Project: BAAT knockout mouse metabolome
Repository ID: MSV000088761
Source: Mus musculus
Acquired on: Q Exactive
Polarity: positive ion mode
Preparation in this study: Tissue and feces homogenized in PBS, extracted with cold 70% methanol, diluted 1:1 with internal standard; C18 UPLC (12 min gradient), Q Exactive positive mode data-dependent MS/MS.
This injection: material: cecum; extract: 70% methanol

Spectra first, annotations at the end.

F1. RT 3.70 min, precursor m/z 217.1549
86.0964:999[C5H12N+] 146.1176:799[C7H16NO2+] 157.1336:131[C8H17N2O+] 217.1547:70[precursor]
F2. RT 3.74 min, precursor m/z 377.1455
53.0388:24[C4H5+] 56.0497:18 57.0337:87[C3H5O+] 61.0285:44[C2H5O2+] 69.0335:137[C4H5O+] 70.0651:21 71.0128:27[C3H3O2+] 71.0491:37[C4H7O+] 72.0807:12 73.0284:21[C3H5O2+] 75.0439:23[C3H7O2+] 81.0334:38[C5H5O+] 86.0964:60 99.0441:53[C5H7O2+] 104.0528:19 110.0713:15 117.0545:12[C5H9O3+] 145.0757:21 172.0869:272[C10H10N3+] 190.0973:18[C10H12N3O+] 198.0665:56[C11H8N3O+] 200.0821:44[C11H10N3O+] 216.0768:162[C11H10N3O2+] 243.0875:608[C12H11N4O2+ (piece *n1c2nc(=O)[nH]c(=O)c-2nc2cc(C)c(C)cc21)] 359.1342:24[C17H19N4O5+] 377.1450:999[precursor]
F3. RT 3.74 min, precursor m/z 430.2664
55.0544:72[C4H7+] 56.0498:44[C3H6N+] 69.0701:47[C5H9+] 70.0651:198[C4H8N+] 72.0807:834[C4H10N+] 83.0603:225[C4H7N2+] 84.0443:228[C4H6NO+] 84.0807:376[C5H10N+] 86.0963:999[C5H12N+] 101.0709:110[C4H9N2O+] 110.0603:59[C6H8NO+] 110.0718:49[C5H8N3+] 127.0873:42[C6H11N2O+] 129.1023:397[C6H13N2O+] 130.0503:41[C5H8NO3+] 132.1019:103[C6H14NO2+] 143.1179:164[C7H15N2O+] 147.0771:56[C5H11N2O3+] 154.0976:211[C7H12N3O+] 155.0815:168[C7H11N2O2+] 157.1343:39 171.1134:59[C8H15N2O2+] 172.1078:108[C7H14N3O2+] 182.0925:162[C8H12N3O2+] 183.0769:41[C8H11N2O3+] 183.1133:45[C9H15N2O2+] 200.1029:146[C8H14N3O3+] 228.1345:70[C10H18N3O3+] 231.1703:77[C11H23N2O3+] 242.1500:73[C11H20N3O3+] 254.1507:49[C12H20N3O3+] 260.1595:66[C11H22N3O4+] 260.1980:48 282.1465:62 299.1717:146[C13H23N4O4+] 412.2546:176[C19H34N5O5+]

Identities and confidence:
F1 (217.1549): Likely formula C10H20N2O3 ([M+H]+, ion C10H21N2O3+). Likely class: Carboxylic acids and derivatives.
F2 (377.1455): [M+H]+ of Riboflavin (C17H20N4O6); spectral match. Cc1cc2nc3c(=O)[nH]c(=O)nc-3n(CC(O)C(O)C(O)CO)c2cc1C. (Organoheterocyclic compounds / Pteridines and derivatives)
F3 (430.2664): Likely formula C19H35N5O6 ([M+H]+, ion C19H36N5O6+).
